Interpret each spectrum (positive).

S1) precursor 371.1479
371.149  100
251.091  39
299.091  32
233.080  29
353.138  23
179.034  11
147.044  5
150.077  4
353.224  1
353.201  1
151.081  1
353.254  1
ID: Main product ions: 299.091 C17H15O5+, 251.091 C13H15O5+, 233.080 C13H13O4+. Composition C21H23O6+; not identified further. Confidence 1.00. RT = 3.7 min

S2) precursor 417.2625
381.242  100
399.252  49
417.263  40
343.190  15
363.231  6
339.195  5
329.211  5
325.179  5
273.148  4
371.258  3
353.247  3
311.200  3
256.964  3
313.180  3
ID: Fragment formulas: 399.252 C25H35O4+, 381.242 C25H33O3+, 363.231 C25H31O2+, 343.190 C21H27O4+. Composition C25H37O5+; not identified further. Confidence 0.98. RT = 3.2 min

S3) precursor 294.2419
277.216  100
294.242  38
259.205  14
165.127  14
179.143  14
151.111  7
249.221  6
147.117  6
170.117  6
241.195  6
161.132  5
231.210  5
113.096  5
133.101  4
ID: Assigned ions: 277.216 C18H29O2+, 259.205 C18H27O+, 179.143 C12H19O+, 165.127 C11H17O+. Composition C18H32NO2+; not identified further. Confidence 1.00. RT = 4.0 min

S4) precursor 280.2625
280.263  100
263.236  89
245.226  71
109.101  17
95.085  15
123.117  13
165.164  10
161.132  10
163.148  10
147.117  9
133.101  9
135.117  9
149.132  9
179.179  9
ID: Main product ions: 263.236 C18H31O+, 245.226 C18H29+, 109.101 C8H13+. Composition C18H34NO+; not identified further. Confidence 1.00. RT = 6.0 min

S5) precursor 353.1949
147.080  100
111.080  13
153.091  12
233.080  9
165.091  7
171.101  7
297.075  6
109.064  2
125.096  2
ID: Peaks explained: 147.080 C10H11O+, 111.080 C7H11O+. C19H29O6+; most likely C19H28O6 as [M+H]+. No structure assigned. Confidence 0.97. RT = 6.3 min

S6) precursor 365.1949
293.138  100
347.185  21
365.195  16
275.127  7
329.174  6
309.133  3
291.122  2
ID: Main product ions: 347.185 C20H27O5+, 293.138 C16H21O5+. C20H29O6+; most likely C20H28O6 as [M+H]+. No structure assigned. Confidence 0.93. RT = 3.3 min

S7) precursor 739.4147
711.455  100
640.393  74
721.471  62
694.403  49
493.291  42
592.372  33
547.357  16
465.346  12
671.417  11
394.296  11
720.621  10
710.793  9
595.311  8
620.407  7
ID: Unassigned. RT = 5.5 min

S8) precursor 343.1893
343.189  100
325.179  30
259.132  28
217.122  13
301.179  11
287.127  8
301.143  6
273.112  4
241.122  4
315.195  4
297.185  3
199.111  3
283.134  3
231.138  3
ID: Main product ions: 325.179 C21H25O3+, 259.132 C16H19O3+, 217.122 C14H17O2+. Composition C21H27O4+; not identified further. Confidence 0.99. RT = 3.0 min

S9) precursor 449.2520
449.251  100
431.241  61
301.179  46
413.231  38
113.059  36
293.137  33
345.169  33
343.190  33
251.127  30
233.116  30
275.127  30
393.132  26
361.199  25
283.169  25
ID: Assigned ions: 431.241 C25H35O6+, 413.231 C25H33O5+, 301.179 C19H25O3+, 113.059 C6H9O2+. C25H37O7+; most likely C25H36O7 as [M+H]+. No structure assigned. Confidence 0.92. RT = 4.4 min

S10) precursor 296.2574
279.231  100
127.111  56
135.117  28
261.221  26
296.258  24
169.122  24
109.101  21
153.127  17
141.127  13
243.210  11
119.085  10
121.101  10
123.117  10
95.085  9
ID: Assigned ions: 279.231 C18H31O2+, 135.117 C10H15+, 127.111 C8H15O+. Composition C18H34NO2+; not identified further. Confidence 0.98. RT = 6.0 min

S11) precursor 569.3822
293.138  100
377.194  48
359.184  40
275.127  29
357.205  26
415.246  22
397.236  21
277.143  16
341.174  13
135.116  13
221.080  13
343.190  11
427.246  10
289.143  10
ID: Fragments: 377.194 C21H29O6+, 293.138 C16H21O5+. C35H53O6+; most likely C35H52O6 as [M+H]+. No structure assigned. Confidence 0.94. RT = 6.7 min

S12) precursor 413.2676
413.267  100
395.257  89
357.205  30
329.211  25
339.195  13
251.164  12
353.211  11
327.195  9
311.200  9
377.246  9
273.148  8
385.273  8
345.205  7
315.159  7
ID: Fragment formulas: 395.257 C26H35O3+, 357.205 C22H29O4+, 353.211 C23H29O3+, 339.195 C22H27O3+, 329.211 C21H29O3+, 251.164 C15H23O3+. Composition C26H37O4+; not identified further. Confidence 0.99. RT = 4.0 min

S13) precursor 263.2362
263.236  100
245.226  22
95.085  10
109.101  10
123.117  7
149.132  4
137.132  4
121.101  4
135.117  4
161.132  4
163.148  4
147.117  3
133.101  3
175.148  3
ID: Peaks explained: 245.226 C18H29+, 95.085 C7H11+. Composition C18H31O+; not identified further. Class: Fatty Acyls. Confidence 1.00. RT = 5.9 min

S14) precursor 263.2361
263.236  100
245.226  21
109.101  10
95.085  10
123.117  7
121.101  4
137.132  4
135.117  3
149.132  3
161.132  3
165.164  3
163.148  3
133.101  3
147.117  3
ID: Fragment formulas: 245.226 C18H29+, 137.132 C10H17+, 123.117 C9H15+, 121.101 C9H13+, 109.101 C8H13+, 95.085 C7H11+. Composition C18H31O+; not identified further. Class: Fatty Acyls. Confidence 1.00. RT = 6.2 min

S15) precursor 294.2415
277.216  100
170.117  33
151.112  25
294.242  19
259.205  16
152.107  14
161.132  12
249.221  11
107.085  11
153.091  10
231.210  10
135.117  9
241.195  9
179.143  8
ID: Main product ions: 277.216 C18H29O2+, 170.117 C9H16NO2+. Composition C18H32NO2+; not identified further. Confidence 1.00. RT = 5.5 min

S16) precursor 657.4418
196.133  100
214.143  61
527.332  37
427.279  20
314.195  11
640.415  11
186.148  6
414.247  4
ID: [M+NH4]+ of C33H57N3O9. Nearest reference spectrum Enniatin B, CC(C)C1OC(=O)C(C(C)C)N(C)C(=O)C(C(C)C)OC(=O)C(C(C)C)N(C)C(=O)C(C(C)C)OC(=O)C(C(C)C)N(C)C1=O; the fit is partial, so an isomer is as likely. (Peptidomimetics). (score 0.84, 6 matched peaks). RT = 6.0 min

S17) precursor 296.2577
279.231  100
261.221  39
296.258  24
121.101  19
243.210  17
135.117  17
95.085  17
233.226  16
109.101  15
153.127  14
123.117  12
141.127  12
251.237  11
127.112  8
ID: Fragments: 279.231 C18H31O2+, 261.221 C18H29O+, 121.101 C9H13+. Composition C18H34NO2+; not identified further. Confidence 1.00. RT = 5.0 min

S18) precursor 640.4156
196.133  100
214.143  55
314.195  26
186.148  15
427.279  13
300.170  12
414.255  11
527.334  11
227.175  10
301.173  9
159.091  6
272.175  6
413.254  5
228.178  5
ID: Fragment formulas: 427.279 C22H39N2O6+, 314.195 C16H28NO5+, 214.143 C11H20NO3+, 196.133 C11H18NO2+, 186.148 C10H20NO2+. C33H57N3O9, [M+H]+: Enniatin B or an isomer (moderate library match). CC(C)C1OC(=O)C(C(C)C)N(C)C(=O)C(C(C)C)OC(=O)C(C(C)C)N(C)C(=O)C(C(C)C)OC(=O)C(C(C)C)N(C)C1=O. Belongs to Organic acids and derivatives / Peptidomimetics. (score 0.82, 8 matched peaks). RT = 6.1 min

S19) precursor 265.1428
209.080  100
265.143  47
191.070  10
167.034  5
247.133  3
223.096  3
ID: Main product ions: 209.080 C11H13O4+, 191.070 C11H11O3+, 167.034 C8H7O4+. Composition C15H21O4+; not identified further. Confidence 1.00. RT = 3.1 min

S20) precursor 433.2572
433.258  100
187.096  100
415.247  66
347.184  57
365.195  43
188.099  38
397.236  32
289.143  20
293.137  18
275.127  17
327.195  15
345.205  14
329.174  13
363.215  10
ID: Fragment formulas: 415.247 C25H35O5+, 397.236 C25H33O4+, 365.195 C20H29O6+, 347.184 C20H27O5+, 289.143 C17H21O4+, 187.096 C9H15O4+. Composition C25H37O6+; not identified further. Confidence 1.00. RT = 4.1 min

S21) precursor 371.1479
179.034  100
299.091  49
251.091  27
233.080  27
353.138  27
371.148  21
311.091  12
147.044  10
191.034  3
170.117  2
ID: Composition C21H23O6+; not identified further. Confidence 1.00. RT = 2.4 min

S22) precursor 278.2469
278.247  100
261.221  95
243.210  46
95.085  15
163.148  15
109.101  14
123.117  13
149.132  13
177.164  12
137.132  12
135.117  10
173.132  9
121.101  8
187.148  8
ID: Assigned ions: 261.221 C18H29O+, 243.210 C18H27+, 163.148 C12H19+, 95.085 C7H11+. Composition C18H32NO+; not identified further. Confidence 0.98. RT = 5.1 min

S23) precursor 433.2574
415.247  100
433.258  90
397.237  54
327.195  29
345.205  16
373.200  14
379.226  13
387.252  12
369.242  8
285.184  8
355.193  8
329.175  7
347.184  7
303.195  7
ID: Peaks explained: 415.247 C25H35O5+, 397.237 C25H33O4+. Composition C25H37O6+; not identified further. Confidence 0.99. RT = 3.4 min

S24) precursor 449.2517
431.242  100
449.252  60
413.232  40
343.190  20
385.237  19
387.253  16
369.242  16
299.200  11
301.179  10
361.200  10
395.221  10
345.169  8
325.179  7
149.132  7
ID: Peaks explained: 431.242 C25H35O6+, 413.232 C25H33O5+, 385.237 C24H33O4+, 343.190 C21H27O4+. C25H37O7+; most likely C25H36O7 as [M+H]+. No structure assigned. Confidence 0.95. RT = 3.4 min

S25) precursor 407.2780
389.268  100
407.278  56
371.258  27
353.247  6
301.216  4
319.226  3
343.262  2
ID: Composition C24H39O5+; not identified further. Class: Prenol lipids. Confidence 0.99. RT = 3.5 min

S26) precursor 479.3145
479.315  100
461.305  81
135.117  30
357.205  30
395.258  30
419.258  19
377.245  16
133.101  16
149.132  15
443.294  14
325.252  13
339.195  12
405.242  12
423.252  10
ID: Fragment formulas: 461.305 C31H41O3+, 419.258 C28H35O3+, 395.258 C26H35O3+, 377.245 C26H33O2+, 357.205 C22H29O4+, 135.117 C10H15+. Best ion formula, uncertain: C31H43O4+. Confidence 0.60. RT = 4.0 min

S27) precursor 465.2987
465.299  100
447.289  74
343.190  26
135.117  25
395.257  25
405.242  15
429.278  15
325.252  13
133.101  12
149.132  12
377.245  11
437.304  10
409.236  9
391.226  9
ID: Peaks explained: 447.289 C30H39O3+, 395.257 C26H35O3+, 343.190 C21H27O4+, 135.117 C10H15+. Composition C30H41O4+; not identified further. Confidence 0.92. RT = 4.0 min

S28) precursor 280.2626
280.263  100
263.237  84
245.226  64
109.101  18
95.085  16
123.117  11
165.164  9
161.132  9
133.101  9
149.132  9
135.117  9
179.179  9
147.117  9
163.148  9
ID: Composition C18H34NO+; not identified further. Confidence 1.00. RT = 5.7 min

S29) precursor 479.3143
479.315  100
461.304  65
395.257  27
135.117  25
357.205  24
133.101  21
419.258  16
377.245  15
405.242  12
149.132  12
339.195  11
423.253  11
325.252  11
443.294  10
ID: Composition C31H43O4+; not identified further. This ion alone may not settle the call. Confidence 0.91. RT = 6.0 min

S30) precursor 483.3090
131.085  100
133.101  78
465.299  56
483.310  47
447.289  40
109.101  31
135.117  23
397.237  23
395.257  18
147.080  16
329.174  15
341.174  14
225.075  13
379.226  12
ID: Assigned ions: 465.299 C30H41O4+, 447.289 C30H39O3+, 135.117 C10H15+, 133.101 C10H13+, 131.085 C10H11+, 109.101 C8H13+. Composition C30H43O5+; not identified further. Confidence 0.99. RT = 5.3 min

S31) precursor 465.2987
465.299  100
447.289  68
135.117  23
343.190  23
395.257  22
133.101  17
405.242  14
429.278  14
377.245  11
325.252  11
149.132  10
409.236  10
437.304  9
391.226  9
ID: Fragment formulas: 447.289 C30H39O3+, 405.242 C27H33O3+, 395.257 C26H35O3+, 343.190 C21H27O4+, 135.117 C10H15+, 133.101 C10H13+. Composition C30H41O4+; not identified further. Confidence 0.92. RT = 5.4 min

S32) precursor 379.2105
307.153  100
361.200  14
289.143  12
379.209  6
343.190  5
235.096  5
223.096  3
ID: Fragments: 361.200 C21H29O5+, 343.190 C21H27O4+, 307.153 C17H23O5+, 289.143 C17H21O4+. Composition C21H31O6+; not identified further. Confidence 1.00. RT = 3.5 min

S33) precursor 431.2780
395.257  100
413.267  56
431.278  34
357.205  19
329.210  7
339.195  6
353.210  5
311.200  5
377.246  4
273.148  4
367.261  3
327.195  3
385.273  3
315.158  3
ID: Composition C26H39O5+; not identified further. Confidence 1.00. RT = 3.7 min

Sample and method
Source given for the study: soil microbial community
Acquired on: LTQ Orbitrap Velos Pro
Preparation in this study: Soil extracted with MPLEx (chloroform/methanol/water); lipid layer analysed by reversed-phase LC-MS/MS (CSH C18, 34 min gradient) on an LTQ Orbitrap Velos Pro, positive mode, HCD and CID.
This injection: treatment: rewetting with water to 19% gravimetric water; method: LC-MS/MS positive mode, reversed-phase lipidomics; material: arid grassland soil; time: 30 min after wet-up
Study: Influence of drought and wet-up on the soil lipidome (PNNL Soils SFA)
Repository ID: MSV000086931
